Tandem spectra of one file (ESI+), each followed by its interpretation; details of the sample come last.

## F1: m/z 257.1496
abundant (> 30 %)	84.0446 [C4H6NO+] / 111.0804 [C7H11O+] / 129.0657 [C5H9N2O2+] / 130.0499 [C5H8NO3+] / 147.0763 [C5H11N2O3+]
less abundant (5–30 %)	55.0548 [C4H7+] / 69.0337 [C4H5O+] / 83.0606 [C4H7N2+] / 83.0857 [C6H11+] / 101.0711 [C4H9N2O+] / 128.1070 [C7H14NO+] / 239.0599 / 239.1259 / 240.1243
Identity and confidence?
Ion C12H21N2O4+, likely [M+H]+ of C12H20N2O4; structure open. Likely class: Carboxylic acids and derivatives. It comes off at 1.1 min.
Candidates for C12H20N2O4 [M+H]+, with the chance of each: N(2)-[(2E)-3-methylhex-2-enoyl]-glutamine, CCCC(C)=CC(=O)NC(CCC(N)=O)C(=O)O, p=0.17; 5-amino-2-(hept-2-enoylamino)-5-oxopentanoic acid, CCCCC=CC(=O)NC(CCC(N)=O)C(=O)O (in silico), p=0.06; something else, p=0.77

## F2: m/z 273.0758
abundant (> 30 %)	123.0440 [C7H7O2+]
less abundant (5–30 %)	147.0446 [C9H7O2+] / 147.9480 / 159.0663 / 189.0544 [C11H9O3+ loss of C4H4O2] / 227.0230 / 273.0767 [C15H13O5+ precursor]
What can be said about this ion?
The ion is C15H13O5+. It comes off at 1.3 min.

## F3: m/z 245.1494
abundant (> 30 %)	84.0809 [C5H10N+] / 140.1070 [C8H14NO+] / 199.0642 / 217.0748
less abundant (5–30 %)	126.0914 [C7H12NO+] / 129.1021 [C6H13N2O+] / 203.1392 [C9H19N2O3+ loss of C2H2O] / 227.0590 / 235.0854
low abundance (≤ 5 %)	56.9652 / 84.9597 / 97.0433 / 130.0857 / 139.0386 / 156.1001 / 157.1335 [C8H17N2O+ loss of C3H4O3] / 179.8196 / 189.1237 / 227.1385 [C11H19N2O3+ loss of H2O]
What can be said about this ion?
Ion C11H21N2O4+, likely [M+H]+ of C11H20N2O4; structure open. Likely class: Carboxylic acids and derivatives. It comes off at 0.7 min.
Candidates for C11H20N2O4 [M+H]+, with the chance of each: 2-acetamido-6-(propanoylamino)hexanoic acid, CCC(=O)NCCCCC(NC(C)=O)C(=O)O (in silico), p=0.22; something else, p=0.78

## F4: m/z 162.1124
abundant (> 30 %)	162.1124 [C7H16NO3+ precursor]
less abundant (5–30 %)	60.0812 [C3H10N+] / 85.0285 [C4H5O2+ loss of C3H11NO] / 102.0913 [C5H12NO+ loss of C2H4O2] / 103.0389 [C4H7O3+ loss of C3H9N]
Which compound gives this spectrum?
The ion is C7H16NO3+. It comes off at 0.3 min.

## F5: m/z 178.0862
abundant (> 30 %)	160.0756 [C10H10NO+ loss of H2O] / 178.0861 [C10H12NO2+ precursor]
less abundant (5–30 %)	58.0656 [C3H8N+] / 119.0492 [C8H7O+ loss of C2H5NO] / 132.0806 [C9H10N+ loss of CH2O2] / 134.0961 [C9H12N+ loss of CO2] / 172.9529
low abundance (≤ 5 %)	55.0745 / 56.9651 / 91.0540 [C7H7+ loss of C3H5NO2] / 117.0567 / 118.0648 [C8H8N+ loss of C2H4O2] / 135.0802 [C9H11O+ loss of HNCO]
What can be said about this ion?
The ion is C10H12NO2+. It comes off at 1.6 min.

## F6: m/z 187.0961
abundant (> 30 %)	56.9653 / 81.0701 [C6H9+] / 99.0806 [C6H11O+ loss of C3H4O3] / 109.0647 [C7H9O+ loss of C2H6O3] / 114.0914 / 123.0803 [C8H11O+ loss of CH2O2 + H2O] / 128.1070 / 131.1176 / 141.0911 [C8H13O2+ loss of CH2O2] / 145.1332 / 169.0857 [C9H13O3+ loss of H2O] / 187.0946 [C9H15O4+ precursor]
less abundant (5–30 %)	71.0494 [C4H7O+] / 72.0812 / 83.0496 [C5H7O+] / 95.0857 [C7H11+ loss of C2H4O4] / 111.0437 [C6H7O2+ loss of C3H8O2] / 123.9449 / 127.0068 / 127.0752 [C7H11O2+ loss of C2H4O2] / 133.0173 / 145.0177 / 146.0606 / 146.9614 / 151.0754 [C9H11O2+ loss of 2 H2O] / 169.0173 / 169.0495 / 171.0762
What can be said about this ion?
Ion C9H15O4+, likely [M+H]+ of C9H14O4; structure open. It comes off at 0.6 min.

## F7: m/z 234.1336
abundant (> 30 %)	188.1281 [C9H18NO3+ loss of CH2O2]
less abundant (5–30 %)	86.0965 [C5H12N+] / 103.0389 [C4H7O3+] / 128.1070 [C7H14NO+] / 132.1020 [C6H14NO2+] / 170.1176 [C9H16NO2+ loss of CH2O2 + H2O] / 174.1124 [C8H16NO3+ loss of C2H4O2] / 198.1128 [C10H16NO3+ loss of 2 H2O] / 216.0900 / 234.1335 [C10H20NO5+ precursor]
low abundance (≤ 5 %)	85.0286 / 88.0394 [C3H6NO2+] / 90.0549 / 96.0443 / 98.0966 / 102.0550 / 114.0553 / 118.0501 / 118.0865 / 142.0505 / 156.1017 / 158.1175 [C8H16NO2+ loss of C2H4O3] / 162.1025 / 185.9614 / 188.0920 / 207.0543 / 216.1235 [C10H18NO4+ loss of H2O]
Identity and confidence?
Ion C10H20NO5+, likely [M+H]+ of C10H19NO5; structure open. Likely class: Carboxylic acids and derivatives. It comes off at 0.4 min.
Candidates for C10H19NO5 [M+H]+, with the chance of each: CC(C)CC(NCC(O)CC(=O)O)C(=O)O (in silico), p=0.16; CC(C)CC(NCCC(O)C(=O)O)C(=O)O, p=0.11; something else, p=0.73

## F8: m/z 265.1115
abundant (> 30 %)	122.0713 [C6H8N3+]
less abundant (5–30 %)	98.9754 / 110.9753 / 116.9859 / 128.9859 / 144.0478 [C6H10NOS+] / 144.9809 / 146.9966 / 158.9965 / 162.9914 / 170.9965 / 177.0070 / 189.0070 / 218.9838
low abundance (≤ 5 %)	81.0450 / 84.9598 / 134.9964 / 174.9916 / 193.0021 / 200.9725 / 205.0022 / 237.0284
Annotation?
The ion is C12H17N4OS+. Likely class: Diazines. It comes off at 0.2 min.

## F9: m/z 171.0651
abundant (> 30 %)	111.0441 [C6H7O2+ loss of C2H4O2] / 139.0390 [C7H7O3+ loss of CH4O]
less abundant (5–30 %)	65.0390 [C5H5+] / 83.0493 [C5H7O+ loss of C3H4O3] / 171.0653 [C8H11O4+ precursor]
low abundance (≤ 5 %)	68.9974 / 121.0397
Best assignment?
Ion C8H11O4+, likely [M+H]+ of C8H10O4; structure open. It comes off at 0.9 min.

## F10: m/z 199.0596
abundant (> 30 %)	95.0492 [C6H7O+] / 140.0468 [C7H8O3+•]
less abundant (5–30 %)	56.9653 / 109.0649 [C7H9O+ loss of C2H2O4] / 123.0441 [C7H7O2+ loss of C2H4O3] / 139.0755 / 141.0549 [C7H9O3+ loss of C2H2O2] / 149.0234 [C8H5O3+ loss of CH6O2] / 153.0546 [C8H9O3+ loss of CH2O2] / 153.0910 / 155.0704 [C8H11O3+ loss of CO2] / 181.0498 [C9H9O4+ loss of H2O] / 181.0866
low abundance (≤ 5 %)	55.0183 / 99.0806 / 107.0491 / 111.0442 / 111.0803 / 121.0283 / 126.0313 / 135.0801 / 139.0393 / 145.0181 / 159.0327 / 163.0393 / 163.0750 / 167.0349 / 173.0487
Annotation?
Ion C9H11O5+, likely [M+H]+ of C9H10O5; structure open. Likely class: Benzene and substituted derivatives. It comes off at 0.7 min.
Candidates for C9H10O5 [M+H]+, with the chance of each: Syringic acid, COc1cc(C(=O)O)cc(OC)c1O, p=0.12; 3-Hydroxy-4,5-dimethoxybenzoic acid, COc1cc(C(=O)O)cc(O)c1OC, p=0.09; something else, p=0.79

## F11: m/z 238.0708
abundant (> 30 %)	109.0285 [C6H5O2+] / 154.0500 [C7H8NO3+ loss of C4H4O2] / 164.0707 [C9H10NO2+ loss of C2H2O3] / 192.0653 [C10H10NO3+ loss of CH2O2] / 238.0709 [C11H12NO5+ precursor]
less abundant (5–30 %)	81.0339 [C5H5O+] / 84.0444 [C4H6NO+] / 97.0285 [C5H5O2+] / 114.0549 [C5H8NO2+] / 119.0491 [C8H7O+] / 121.0649 [C8H9O+] / 126.0546 [C6H8NO2+] / 136.0759 [C8H10NO+] / 142.0503 [C6H8NO3+ loss of C5H4O2] / 147.0432 [C9H7O2+ loss of C2H5NO3] / 160.0760 [C10H10NO+ loss of CH2O4] / 165.0543 [C9H9O3+ loss of C2H3NO2] / 174.0554 [C10H8NO2+ loss of CH2O2 + H2O] / 192.1017 / 210.0758 [C10H12NO4+ loss of CO] / 220.0973
low abundance (≤ 5 %)	65.9238 / 85.0286 [C4H5O2+] / 87.0443 [C4H7O2+] / 108.0441 [C6H6NO+] / 130.8252 / 146.0602 [C9H8NO+ loss of C2H4O4] / 152.0706 [C8H10NO2+ loss of C3H2O3]
Best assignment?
Ion C11H12NO5+, likely [M+H]+ of C11H11NO5; structure open. Likely class: Carboxylic acids and derivatives. It comes off at 0.4 min.
Candidates for C11H11NO5 [M+H]+, with the chance of each: O=C(CN1C(=O)CCC1C(=O)O)c1ccco1, p=0.38; something else, p=0.62

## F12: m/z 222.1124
abundant (> 30 %)	144.0808 [C10H10N+ loss of C2H6O3] / 176.1070 [C11H14NO+ loss of CH2O2] / 222.1133 [C12H16NO3+ precursor]
less abundant (5–30 %)	73.0524 / 103.0543 [C8H7+] / 117.0696 [C9H9+] / 120.0811 [C8H10N+] / 131.0488 [C9H7O+ loss of C3H9NO2] / 158.0961 [C11H12N+ loss of CH2O2 + H2O] / 162.0914 [C10H12NO+ loss of C2H4O2] / 194.1176 [C11H16NO2+ loss of CO] / 204.0642
low abundance (≤ 5 %)	58.0856 / 63.8995 / 73.8853 / 90.0212 / 100.0854 / 119.0732 / 120.0883 / 121.0648 [C8H9O+] / 143.0730 / 165.0170 / 176.0713 / 190.0874 / 199.0300 / 200.8209 / 202.8217
Best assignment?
The ion is C12H16NO3+. Likely class: Carboxylic acids and derivatives. It comes off at 0.6 min.
Candidates for C12H17NO4 [M+H-H2O]+, with the chance of each: CC(NC(Cc1ccccc1)C(=O)O)C(O)O, p=0.18; something else, p=0.82

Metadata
Sample origin: Homo sapiens
Acquired on: Q Exactive
Study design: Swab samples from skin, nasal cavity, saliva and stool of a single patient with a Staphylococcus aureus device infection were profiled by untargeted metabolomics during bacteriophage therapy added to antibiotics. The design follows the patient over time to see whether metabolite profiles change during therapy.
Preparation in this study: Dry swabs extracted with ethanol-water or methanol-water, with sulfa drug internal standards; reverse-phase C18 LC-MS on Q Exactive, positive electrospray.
This injection: time: day 16; method: C18 reverse phase, positive ESI, Q Exactive; material: feces swab; clinical group: Staphylococcus aureus device infection; extract: ethanol-water (9:1); treatment: bacteriophage therapy with antibiotics
Study: Bacteriophage
Tags: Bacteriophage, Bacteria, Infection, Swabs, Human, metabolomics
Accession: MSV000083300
